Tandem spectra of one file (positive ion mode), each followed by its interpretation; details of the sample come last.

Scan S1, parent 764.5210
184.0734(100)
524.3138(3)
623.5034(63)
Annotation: Composition C43H75NO8P+; not identified further. Likely class: Glycerophospholipids. Eluted at 363 s.
Peak assignments: m/z 623.5034 C41H67O4+; m/z 184.0734 C5H15NO4P+

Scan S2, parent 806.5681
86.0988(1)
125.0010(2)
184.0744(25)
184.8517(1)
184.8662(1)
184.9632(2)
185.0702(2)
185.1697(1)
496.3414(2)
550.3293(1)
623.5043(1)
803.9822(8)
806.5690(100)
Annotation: phosphatidylcholine; PC 38:6; C46H80NO8P; [M+H]+. Eluted at 363 s.
Peak assignments: m/z 806.5690 precursor; m/z 550.3293 C30H49NO6P+; m/z 184.0744 C5H15NO4P+; m/z 125.0010 C2H6O4P+

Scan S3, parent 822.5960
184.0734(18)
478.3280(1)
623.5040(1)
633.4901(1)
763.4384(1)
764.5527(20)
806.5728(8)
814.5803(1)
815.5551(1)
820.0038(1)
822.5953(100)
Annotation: The ion is best explained as C47H85NO8P+. Eluted at 364 s.
Peak assignments: m/z 822.5953 precursor; m/z 806.5728 C46H81NO8P+ loss of CH4; m/z 184.0734 C5H15NO4P+

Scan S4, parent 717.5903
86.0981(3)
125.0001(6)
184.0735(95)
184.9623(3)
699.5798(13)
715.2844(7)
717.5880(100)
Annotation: Level 3: SM 35:1;O2 | C40H81N2O6P | [M+H]+. Eluted at 368 s.
Peak assignments: m/z 717.5880 precursor; m/z 699.5798 C40H80N2O5P+ loss of H2O; m/z 184.0735 C5H15NO4P+; m/z 125.0001 C2H6O4P+

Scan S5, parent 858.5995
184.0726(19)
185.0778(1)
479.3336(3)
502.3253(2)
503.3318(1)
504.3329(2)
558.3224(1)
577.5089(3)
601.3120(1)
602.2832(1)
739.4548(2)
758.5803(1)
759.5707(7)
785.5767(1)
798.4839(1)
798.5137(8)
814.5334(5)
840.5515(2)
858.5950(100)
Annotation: Fragments are those of a phosphatidylcholine. Mass fits PC 42:8, C50H84NO8P, as [M+H]+. Only the total of carbons and double bonds is known. Eluted at 369 s.
Peak assignments: m/z 858.5950 precursor; m/z 814.5334 C47H77NO8P+ loss of C3H8; m/z 759.5707 C46H80O6P+ loss of C4H5NO2; m/z 758.5803 C46H81NO5P+; m/z 558.3224 C28H49NO8P+; m/z 503.3318 C30H48O4P+; m/z 184.0726 C5H15NO4P+

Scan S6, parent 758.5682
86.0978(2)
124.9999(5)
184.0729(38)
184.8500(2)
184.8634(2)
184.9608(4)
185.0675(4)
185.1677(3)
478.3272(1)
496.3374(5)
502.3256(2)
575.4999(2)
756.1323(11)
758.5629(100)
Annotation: Lipid: PC 34:2 (C42H80NO8P, [M+H]+). Eluted at 370 s.
Peak assignments: m/z 758.5629 precursor; m/z 575.4999 C37H67O4+; m/z 496.3374 C24H51NO7P+; m/z 185.0675 C8H11NO4+•; m/z 184.0729 C5H15NO4P+; m/z 124.9999 C2H6O4P+

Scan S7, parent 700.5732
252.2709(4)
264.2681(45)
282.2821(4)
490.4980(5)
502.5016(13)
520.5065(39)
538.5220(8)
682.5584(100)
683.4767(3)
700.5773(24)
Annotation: Fragments are those of a hexosylceramide. Mass fits HexCer 18:1;O2/16:0, C40H77NO8, as [M+H]+. Double-bond positions are not determined. Eluted at 372 s.
Peak assignments: m/z 700.5773 precursor; m/z 682.5584 C40H76NO7+ loss of H2O; m/z 538.5220 C34H68NO3+; m/z 520.5065 C34H66NO2+; m/z 502.5016 C34H64NO+; m/z 490.4980 C33H64NO+; m/z 264.2681 C18H34N+

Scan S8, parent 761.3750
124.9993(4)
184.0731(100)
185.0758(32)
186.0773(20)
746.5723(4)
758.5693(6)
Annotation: Unknown. Eluted at 375 s.

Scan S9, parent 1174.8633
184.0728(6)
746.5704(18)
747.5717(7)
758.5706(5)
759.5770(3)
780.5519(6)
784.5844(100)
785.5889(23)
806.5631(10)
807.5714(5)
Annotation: Unknown. Eluted at 381 s.

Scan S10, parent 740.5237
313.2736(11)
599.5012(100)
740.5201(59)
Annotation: Composition C41H75NO8P+; not identified further. Likely class: Glycerophospholipids. Eluted at 382 s.
Peak assignments: m/z 740.5201 precursor; m/z 599.5012 C39H67O4+; m/z 313.2736 C19H37O3+

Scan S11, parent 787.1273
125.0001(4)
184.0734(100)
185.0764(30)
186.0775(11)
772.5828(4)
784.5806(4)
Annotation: No annotation. Eluted at 383 s.

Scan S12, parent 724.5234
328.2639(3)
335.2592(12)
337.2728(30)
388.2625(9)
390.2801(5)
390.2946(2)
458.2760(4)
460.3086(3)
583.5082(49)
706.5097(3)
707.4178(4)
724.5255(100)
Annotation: Unknown. Eluted at 385 s.

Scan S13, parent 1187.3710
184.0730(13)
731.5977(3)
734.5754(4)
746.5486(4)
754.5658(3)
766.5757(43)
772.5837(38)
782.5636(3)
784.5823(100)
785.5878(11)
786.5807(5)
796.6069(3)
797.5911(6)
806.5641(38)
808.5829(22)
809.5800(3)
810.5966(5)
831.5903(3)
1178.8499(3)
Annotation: No confident match or formula. Eluted at 387 s.

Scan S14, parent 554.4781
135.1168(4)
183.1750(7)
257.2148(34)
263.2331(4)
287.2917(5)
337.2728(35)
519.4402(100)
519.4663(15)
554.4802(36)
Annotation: Composition C33H64NO5+; not identified further. Likely class: Glycerolipids. Eluted at 387 s.
Peak assignments: m/z 554.4802 precursor; m/z 519.4663 C33H61NO3+•; m/z 519.4402 C33H59O4+ loss of H2O + NH3; m/z 337.2728 C21H37O3+; m/z 257.2148 C18H27N+•; m/z 183.1750 C12H23O+; m/z 135.1168 C10H15+

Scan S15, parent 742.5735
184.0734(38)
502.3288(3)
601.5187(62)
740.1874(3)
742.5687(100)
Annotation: ether phosphatidylcholine; PC O-34:3; C42H80NO7P; [M+H]+. Eluted at 388 s.
Peak assignments: m/z 742.5687 precursor; m/z 601.5187 C39H69O4+; m/z 502.3288 C26H49NO6P+; m/z 184.0734 C5H15NO4P+

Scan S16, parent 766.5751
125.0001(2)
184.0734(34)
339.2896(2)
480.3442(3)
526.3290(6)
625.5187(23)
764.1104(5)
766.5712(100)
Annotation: Level 3: PC O-36:5 | C44H80NO7P | [M+H]+. Only the total of carbons and double bonds is known. Co-elutes with S13, which gives this ion as a fragment: possibly formed in the source. Eluted at 388 s.
Peak assignments: m/z 766.5712 precursor; m/z 526.3290 C28H49NO6P+; m/z 480.3442 C24H51NO6P+; m/z 339.2896 C21H39O3+; m/z 184.0734 C5H15NO4P+; m/z 125.0001 C2H6O4P+

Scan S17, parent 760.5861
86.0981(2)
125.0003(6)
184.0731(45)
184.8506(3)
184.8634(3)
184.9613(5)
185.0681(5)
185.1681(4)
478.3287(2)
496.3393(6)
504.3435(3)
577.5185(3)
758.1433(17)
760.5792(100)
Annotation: Lipid: PC 34:1 (C42H82NO8P, [M+H]+). Eluted at 396 s.
Peak assignments: m/z 760.5792 precursor; m/z 577.5185 C37H69O4+; m/z 504.3435 C26H51NO6P+; m/z 496.3393 C24H51NO7P+; m/z 185.0681 C8H11NO4+•; m/z 184.0731 C5H15NO4P+; m/z 125.0003 C2H6O4P+

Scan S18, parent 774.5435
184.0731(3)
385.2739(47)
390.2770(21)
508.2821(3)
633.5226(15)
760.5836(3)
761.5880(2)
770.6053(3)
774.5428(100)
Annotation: Composition C45H77NO7P+; not identified further. Likely class: Glycerophospholipids. Eluted at 401 s.
Peak assignments: m/z 774.5428 precursor; m/z 508.2821 C27H43NO6P+; m/z 184.0731 C5H15NO4P+

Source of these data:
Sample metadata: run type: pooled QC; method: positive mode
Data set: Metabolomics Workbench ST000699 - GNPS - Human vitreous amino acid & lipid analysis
Keywords: Metabolomics Workbench, ST000699, MS analysis
